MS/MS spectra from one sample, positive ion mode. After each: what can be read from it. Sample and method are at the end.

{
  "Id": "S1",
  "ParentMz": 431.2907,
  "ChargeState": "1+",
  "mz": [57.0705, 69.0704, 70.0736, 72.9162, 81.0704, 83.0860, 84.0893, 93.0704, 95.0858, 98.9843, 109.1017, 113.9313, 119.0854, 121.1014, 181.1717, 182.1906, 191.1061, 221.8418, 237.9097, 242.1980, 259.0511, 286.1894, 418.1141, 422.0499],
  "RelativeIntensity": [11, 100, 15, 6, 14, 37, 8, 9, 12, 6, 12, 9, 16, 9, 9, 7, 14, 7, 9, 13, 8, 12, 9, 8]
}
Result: The ion is C28H40NaO2+. This ion alone may not settle the call. tR 700 s.
Fragment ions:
- m/z 57.0705 C4H9+
- m/z 69.0704 C5H9+
- m/z 81.0704 C6H9+
- m/z 83.0860 C6H11+
- m/z 93.0704 C7H9+
- m/z 95.0858 C7H11+
- m/z 109.1017 C8H13+
- m/z 119.0854 C9H11+
- m/z 121.1014 C9H13+
- m/z 191.1061 C12H15O2+
- m/z 286.1894 C17H27NaO2+•

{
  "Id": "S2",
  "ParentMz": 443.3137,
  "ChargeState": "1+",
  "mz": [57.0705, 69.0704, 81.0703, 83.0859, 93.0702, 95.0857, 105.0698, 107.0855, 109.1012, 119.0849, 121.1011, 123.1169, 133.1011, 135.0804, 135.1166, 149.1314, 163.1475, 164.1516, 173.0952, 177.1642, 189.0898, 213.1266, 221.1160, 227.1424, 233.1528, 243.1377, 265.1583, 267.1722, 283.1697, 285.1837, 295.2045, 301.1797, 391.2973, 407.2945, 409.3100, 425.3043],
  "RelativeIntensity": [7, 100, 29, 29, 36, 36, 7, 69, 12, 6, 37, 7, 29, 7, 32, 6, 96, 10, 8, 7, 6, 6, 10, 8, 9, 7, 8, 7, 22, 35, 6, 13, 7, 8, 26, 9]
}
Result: The ion is C28H43O4+. tR 640 s.
Fragment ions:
- m/z 57.0705 C4H9+
- m/z 69.0704 C5H9+
- m/z 81.0703 C6H9+
- m/z 83.0859 C6H11+
- m/z 93.0702 C7H9+
- m/z 95.0857 C7H11+
- m/z 105.0698 C8H9+
- m/z 107.0855 C8H11+
- m/z 109.1012 C8H13+
- m/z 119.0849 C9H11+
- m/z 121.1011 C9H13+
- m/z 123.1169 C9H15+
- m/z 133.1011 C10H13+
- m/z 135.0804 C9H11O+
- m/z 135.1166 C10H15+
- m/z 149.1314 C11H17+
- m/z 163.1475 C12H19+
- m/z 173.0952 C12H13O+
- m/z 177.1642 C13H21+
- m/z 213.1266 C15H17O+
- m/z 221.1160 C13H17O3+
- m/z 227.1424 C16H19O+
- m/z 233.1528 C15H21O2+
- m/z 243.1377 C16H19O2+
- m/z 283.1697 C19H23O2+
- m/z 285.1837 C19H25O2+
- m/z 295.2045 C21H27O+
- m/z 301.1797 C19H25O3+
- m/z 407.2945 C28H39O2+ (loss of 2 H2O)
- m/z 425.3043 C28H41O3+ (loss of H2O)

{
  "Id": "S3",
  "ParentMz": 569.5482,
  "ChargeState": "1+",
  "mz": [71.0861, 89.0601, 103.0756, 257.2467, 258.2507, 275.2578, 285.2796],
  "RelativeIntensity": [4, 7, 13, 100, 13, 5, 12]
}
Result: The ion is C36H73O4+. tR 819 s.
Chance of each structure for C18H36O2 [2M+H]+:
- ethyl hexadecanoate, CCCCCCCCCCCCCCCC(=O)OCC (0.30)
- none of these (0.70)
Fragment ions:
- m/z 71.0861 C5H11+
- m/z 103.0756 C5H11O2+
- m/z 257.2467 C16H33O2+
- m/z 275.2578 C16H35O3+
- m/z 285.2796 C18H37O2+

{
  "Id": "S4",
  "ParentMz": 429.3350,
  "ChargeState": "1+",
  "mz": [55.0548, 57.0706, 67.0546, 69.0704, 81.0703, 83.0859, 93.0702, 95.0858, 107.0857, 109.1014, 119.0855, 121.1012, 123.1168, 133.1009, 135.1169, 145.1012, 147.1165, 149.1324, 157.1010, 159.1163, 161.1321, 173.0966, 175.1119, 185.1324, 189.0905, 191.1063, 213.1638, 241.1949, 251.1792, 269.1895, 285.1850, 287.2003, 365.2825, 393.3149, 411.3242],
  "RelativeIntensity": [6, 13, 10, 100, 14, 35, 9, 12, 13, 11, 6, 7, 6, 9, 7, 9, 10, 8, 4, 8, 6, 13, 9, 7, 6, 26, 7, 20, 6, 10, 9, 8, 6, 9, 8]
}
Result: Tentative: Ergosterol peroxide (C28H44O3, [M+H]+), CC(C)C(C)C=CC(C)C1CCC2C1(C)CCC1C23C=CC2(CC(O)CCC12C)OO3, or a close isomer. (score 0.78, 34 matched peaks). tR 695 s.
Fragment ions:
- m/z 55.0548 C4H7+
- m/z 57.0706 C4H9+
- m/z 67.0546 C5H7+
- m/z 69.0704 C5H9+
- m/z 81.0703 C6H9+
- m/z 83.0859 C6H11+
- m/z 93.0702 C7H9+
- m/z 95.0858 C7H11+
- m/z 107.0857 C8H11+
- m/z 109.1014 C8H13+
- m/z 119.0855 C9H11+
- m/z 121.1012 C9H13+
- m/z 123.1168 C9H15+
- m/z 133.1009 C10H13+
- m/z 135.1169 C10H15+
- m/z 145.1012 C11H13+
- m/z 147.1165 C11H15+
- m/z 149.1324 C11H17+
- m/z 157.1010 C12H13+
- m/z 159.1163 C12H15+
- m/z 161.1321 C12H17+
- m/z 175.1119 C12H15O+
- m/z 241.1949 C18H25+
- m/z 269.1895 C19H25O+
- m/z 285.1850 C19H25O2+
- m/z 287.2003 C19H27O2+
- m/z 393.3149 C28H41O+ (loss of 2 H2O)
- m/z 411.3242 C28H43O2+ (loss of H2O)

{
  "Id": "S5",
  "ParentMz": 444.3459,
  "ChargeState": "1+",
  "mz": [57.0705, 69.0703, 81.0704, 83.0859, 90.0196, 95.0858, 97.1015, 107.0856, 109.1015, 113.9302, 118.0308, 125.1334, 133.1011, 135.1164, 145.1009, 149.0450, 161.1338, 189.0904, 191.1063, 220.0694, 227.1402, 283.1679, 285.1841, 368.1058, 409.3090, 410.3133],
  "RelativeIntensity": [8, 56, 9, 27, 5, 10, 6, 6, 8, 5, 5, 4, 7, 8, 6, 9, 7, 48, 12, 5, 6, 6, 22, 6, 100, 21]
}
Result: C28H46NO3+; most likely C28H42O3 as [M+NH4]+. No structure assigned. tR 695 s.
Chance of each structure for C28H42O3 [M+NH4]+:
- (14alpha,22e)-14-hydroxyergosta-7,22-diene-3,6-dione, CC(C)C(C)C=CC(C)C1CCC2(O)C3=CC(=O)C4CC(=O)CCC4(C)C3CCC12C (0.10)
- none of these (0.90)
Fragment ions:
- m/z 57.0705 C4H9+
- m/z 69.0703 C5H9+
- m/z 81.0704 C6H9+
- m/z 83.0859 C6H11+
- m/z 95.0858 C7H11+
- m/z 97.1015 C7H13+
- m/z 107.0856 C8H11+
- m/z 109.1015 C8H13+
- m/z 133.1011 C10H13+
- m/z 135.1164 C10H15+
- m/z 145.1009 C11H13+
- m/z 189.0904 C12H13O2+
- m/z 191.1063 C12H15O2+
- m/z 285.1841 C19H25O2+
- m/z 409.3090 C28H41O2+ (loss of H2O + NH3)

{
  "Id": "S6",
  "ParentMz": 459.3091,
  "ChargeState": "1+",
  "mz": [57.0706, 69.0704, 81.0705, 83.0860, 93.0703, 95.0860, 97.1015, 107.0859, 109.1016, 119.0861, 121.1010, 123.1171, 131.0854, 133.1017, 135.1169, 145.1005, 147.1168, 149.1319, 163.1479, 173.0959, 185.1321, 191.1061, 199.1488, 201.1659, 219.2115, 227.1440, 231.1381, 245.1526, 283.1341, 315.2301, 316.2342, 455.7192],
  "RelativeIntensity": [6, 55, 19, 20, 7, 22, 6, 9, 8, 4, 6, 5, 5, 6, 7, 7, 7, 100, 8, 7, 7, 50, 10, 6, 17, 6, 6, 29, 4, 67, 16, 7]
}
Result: The ion is C28H43O5+. Likely class: Prenol lipids. tR 665 s.
Fragment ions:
- m/z 57.0706 C4H9+
- m/z 69.0704 C5H9+
- m/z 81.0705 C6H9+
- m/z 83.0860 C6H11+
- m/z 93.0703 C7H9+
- m/z 95.0860 C7H11+
- m/z 97.1015 C7H13+
- m/z 107.0859 C8H11+
- m/z 109.1016 C8H13+
- m/z 119.0861 C9H11+
- m/z 121.1010 C9H13+
- m/z 123.1171 C9H15+
- m/z 131.0854 C10H11+
- m/z 133.1017 C10H13+
- m/z 135.1169 C10H15+
- m/z 145.1005 C11H13+
- m/z 147.1168 C11H15+
- m/z 149.1319 C11H17+
- m/z 163.1479 C12H19+
- m/z 173.0959 C12H13O+
- m/z 185.1321 C14H17+
- m/z 191.1061 C12H15O2+
- m/z 199.1488 C15H19+
- m/z 219.2115 C16H27+
- m/z 227.1440 C16H19O+
- m/z 231.1381 C15H19O2+
- m/z 245.1526 C16H21O2+
- m/z 315.2301 C21H31O2+

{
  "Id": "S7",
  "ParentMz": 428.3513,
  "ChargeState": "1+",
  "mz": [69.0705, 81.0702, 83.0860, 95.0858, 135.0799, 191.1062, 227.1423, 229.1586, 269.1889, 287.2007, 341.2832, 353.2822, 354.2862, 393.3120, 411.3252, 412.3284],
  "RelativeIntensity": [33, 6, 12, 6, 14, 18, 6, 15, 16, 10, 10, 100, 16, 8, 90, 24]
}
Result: The ion is C28H46NO2+. tR 734 s.
Fragment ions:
- m/z 69.0705 C5H9+
- m/z 81.0702 C6H9+
- m/z 83.0860 C6H11+
- m/z 95.0858 C7H11+
- m/z 135.0799 C9H11O+
- m/z 191.1062 C12H15O2+
- m/z 227.1423 C16H19O+
- m/z 229.1586 C16H21O+
- m/z 269.1889 C19H25O+
- m/z 287.2007 C19H27O2+
- m/z 341.2832 C24H37O+ (loss of C4H9NO)
- m/z 353.2822 C25H37O+ (loss of C3H9NO)
- m/z 411.3252 C28H43O2+ (loss of NH3)

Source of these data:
Listed for the study as a whole: Bacteria, Fungi
Mass spectrometer: Q Exactive Plus
Study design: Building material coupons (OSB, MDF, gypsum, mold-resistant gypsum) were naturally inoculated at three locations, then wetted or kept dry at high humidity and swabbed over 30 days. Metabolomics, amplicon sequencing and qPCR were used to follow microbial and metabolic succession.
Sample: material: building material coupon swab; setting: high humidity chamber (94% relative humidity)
Data set: Microbial and metabolic succession on common building materials under high humidity conditions
MassIVE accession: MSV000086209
